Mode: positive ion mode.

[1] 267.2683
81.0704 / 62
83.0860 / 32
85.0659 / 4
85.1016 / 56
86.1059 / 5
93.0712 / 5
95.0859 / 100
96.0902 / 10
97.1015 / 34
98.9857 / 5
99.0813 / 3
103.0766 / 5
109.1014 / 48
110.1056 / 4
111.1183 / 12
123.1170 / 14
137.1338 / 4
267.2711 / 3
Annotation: Composition C18H35O+; not identified further. Class: Fatty Acyls. It comes off at 8.9 min.
Chance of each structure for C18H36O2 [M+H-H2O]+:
stearic acid, CCCCCCCCCCCCCCCCCC(=O)O, p=10%
other, p=90%
Peak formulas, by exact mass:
267.2711 C18H35O+ precursor
137.1338 C10H17+
123.1170 C9H15+
111.1183 C8H15+
109.1014 C8H13+
97.1015 C7H13+
95.0859 C7H11+
93.0712 C7H9+
85.1016 C6H13+
85.0659 C5H9O+
83.0860 C6H11+
81.0704 C6H9+

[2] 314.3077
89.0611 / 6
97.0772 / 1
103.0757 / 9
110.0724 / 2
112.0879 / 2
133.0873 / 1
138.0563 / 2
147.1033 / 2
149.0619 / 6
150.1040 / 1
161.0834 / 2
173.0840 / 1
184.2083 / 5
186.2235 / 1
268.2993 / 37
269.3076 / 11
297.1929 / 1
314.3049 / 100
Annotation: Ion C19H40NO2+, likely [M+H]+ of C19H39NO2; structure open. It comes off at 10.5 min.
Chance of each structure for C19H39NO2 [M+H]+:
CCCCCCCCCCCCCNC(C(=O)O)C(C)CC, p=13%
CCCCCCCCCCCCNC(CCCCC)C(=O)O (in silico), p=4%
CCCCCCCCCCCC(NCCCCCC)C(=O)O (in silico), p=4%
2-(heptadecylamino)acetic acid, CCCCCCCCCCCCCCCCCNCC(=O)O, p=3%
other, p=76%
Peak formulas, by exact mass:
314.3049 C19H40NO2+ precursor
268.2993 C18H38N+
184.2083 C12H26N+
103.0757 C5H11O2+

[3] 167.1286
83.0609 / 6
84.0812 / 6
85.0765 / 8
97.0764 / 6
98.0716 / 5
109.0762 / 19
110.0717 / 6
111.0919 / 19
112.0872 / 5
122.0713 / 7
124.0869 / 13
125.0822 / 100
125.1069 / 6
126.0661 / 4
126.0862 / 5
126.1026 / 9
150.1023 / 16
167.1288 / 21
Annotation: Ion C8H15N4+, likely [M+H]+ of C8H14N4; structure open. It comes off at 9.3 min.
Peak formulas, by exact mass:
167.1288 C8H15N4+ precursor
150.1023 C8H12N3+
126.1026 C6H12N3+
125.1069 C7H13N2+
125.0822 C5H9N4+
124.0869 C6H10N3+
122.0713 C6H8N3+
112.0872 C5H10N3+
111.0919 C6H11N2+
110.0717 C5H8N3+
109.0762 C6H9N2+
98.0716 C4H8N3+
97.0764 C5H9N2+
85.0765 C4H9N2+
84.0812 C5H10N+
83.0609 C4H7N2+

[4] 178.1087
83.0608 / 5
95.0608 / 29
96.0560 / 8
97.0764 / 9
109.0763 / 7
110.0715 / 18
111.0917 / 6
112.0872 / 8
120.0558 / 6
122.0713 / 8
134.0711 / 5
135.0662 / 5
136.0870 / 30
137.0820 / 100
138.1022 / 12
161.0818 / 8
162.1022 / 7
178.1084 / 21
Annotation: Composition C8H12N5+; not identified further. It comes off at 9.7 min.
Peak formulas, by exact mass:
178.1084 C8H12N5+ precursor
161.0818 C8H9N4+
138.1022 C7H12N3+
137.0820 C6H9N4+
136.0870 C7H10N3+
135.0662 C6H7N4+
134.0711 C7H8N3+
122.0713 C6H8N3+
120.0558 C6H6N3+
112.0872 C5H10N3+
111.0917 C6H11N2+
110.0715 C5H8N3+
109.0763 C6H9N2+
97.0764 C5H9N2+
96.0560 C4H6N3+
95.0608 C5H7N2+
83.0608 C4H7N2+

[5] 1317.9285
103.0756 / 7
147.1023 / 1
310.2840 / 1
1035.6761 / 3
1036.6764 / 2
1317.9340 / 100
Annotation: Unknown. It comes off at 10.0 min.

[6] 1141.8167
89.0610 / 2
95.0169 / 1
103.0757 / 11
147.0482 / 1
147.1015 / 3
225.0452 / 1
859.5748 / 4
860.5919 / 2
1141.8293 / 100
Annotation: Unknown. It comes off at 10.4 min.

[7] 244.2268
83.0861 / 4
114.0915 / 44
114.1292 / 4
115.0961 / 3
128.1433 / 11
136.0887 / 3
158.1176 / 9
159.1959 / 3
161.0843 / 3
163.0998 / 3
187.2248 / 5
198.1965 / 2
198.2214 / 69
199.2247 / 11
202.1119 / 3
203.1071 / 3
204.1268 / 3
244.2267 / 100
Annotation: Ion C14H30NO2+, likely [M+H]+ of C14H29NO2; structure open. It comes off at 9.4 min.
Chance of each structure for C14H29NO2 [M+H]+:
CCCCCCCCNC(C(=O)O)C(C)CC, p=9%
CCCCCCNC(CCCCCC)C(=O)O (in silico), p=3%
other, p=88%
Peak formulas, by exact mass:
244.2267 C14H30NO2+ precursor
198.2214 C13H28N+
158.1176 C8H16NO2+
128.1433 C8H18N+
114.1292 C7H16N+
114.0915 C6H12NO+
83.0861 C6H11+

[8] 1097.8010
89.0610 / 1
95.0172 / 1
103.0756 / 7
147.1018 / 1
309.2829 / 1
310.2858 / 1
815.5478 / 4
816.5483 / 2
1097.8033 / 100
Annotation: No confident match or formula. It comes off at 10.4 min.

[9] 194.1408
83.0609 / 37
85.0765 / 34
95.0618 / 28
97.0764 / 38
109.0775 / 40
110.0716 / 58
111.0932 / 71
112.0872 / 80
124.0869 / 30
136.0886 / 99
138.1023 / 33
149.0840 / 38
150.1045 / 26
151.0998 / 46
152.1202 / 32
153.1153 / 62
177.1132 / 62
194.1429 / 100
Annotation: Composition C9H16N5+; not identified further. It comes off at 9.8 min.
Peak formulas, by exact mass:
194.1429 C9H16N5+ precursor
153.1153 C7H13N4+
152.1202 C8H14N3+
151.0998 C7H11N4+
150.1045 C8H12N3+
149.0840 C7H9N4+
138.1023 C7H12N3+
136.0886 C7H10N3+
124.0869 C6H10N3+
112.0872 C5H10N3+
111.0932 C6H11N2+
110.0716 C5H8N3+
109.0775 C6H9N2+
97.0764 C5H9N2+
95.0618 C5H7N2+
85.0765 C4H9N2+
83.0609 C4H7N2+

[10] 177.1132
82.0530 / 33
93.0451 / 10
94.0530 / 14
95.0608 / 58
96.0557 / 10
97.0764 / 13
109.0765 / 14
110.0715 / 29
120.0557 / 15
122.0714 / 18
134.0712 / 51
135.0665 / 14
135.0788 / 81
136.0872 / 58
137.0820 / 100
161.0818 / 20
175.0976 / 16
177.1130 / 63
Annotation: Composition C9H13N4+; not identified further. It comes off at 10.2 min.
Peak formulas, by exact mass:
177.1130 C9H13N4+ precursor
161.0818 C8H9N4+
137.0820 C6H9N4+
136.0872 C7H10N3+
135.0665 C6H7N4+
134.0712 C7H8N3+
122.0714 C6H8N3+
120.0557 C6H6N3+
110.0715 C5H8N3+
109.0765 C6H9N2+
97.0764 C5H9N2+
96.0557 C4H6N3+
95.0608 C5H7N2+
93.0451 C5H5N2+

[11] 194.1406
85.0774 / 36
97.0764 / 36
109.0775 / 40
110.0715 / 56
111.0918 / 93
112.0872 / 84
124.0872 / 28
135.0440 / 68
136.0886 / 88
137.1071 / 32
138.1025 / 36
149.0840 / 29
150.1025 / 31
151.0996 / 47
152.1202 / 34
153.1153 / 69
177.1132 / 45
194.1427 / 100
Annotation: Composition C9H16N5+; not identified further. It comes off at 9.4 min.
Peak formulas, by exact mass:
194.1427 C9H16N5+ precursor
153.1153 C7H13N4+
152.1202 C8H14N3+
151.0996 C7H11N4+
150.1025 C8H12N3+
149.0840 C7H9N4+
138.1025 C7H12N3+
137.1071 C8H13N2+
136.0886 C7H10N3+
124.0872 C6H10N3+
112.0872 C5H10N3+
111.0918 C6H11N2+
110.0715 C5H8N3+
109.0775 C6H9N2+
97.0764 C5H9N2+
85.0774 C4H9N2+

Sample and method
Sample origin: Homo sapiens
Acquired on: Q Exactive
Preparation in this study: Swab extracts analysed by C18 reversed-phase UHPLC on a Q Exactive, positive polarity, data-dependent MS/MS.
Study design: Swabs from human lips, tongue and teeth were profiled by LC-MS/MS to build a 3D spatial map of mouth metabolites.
Material: mouth swab
Method: C18 RP-UHPLC, Q Exactive, positive mode
Dataset: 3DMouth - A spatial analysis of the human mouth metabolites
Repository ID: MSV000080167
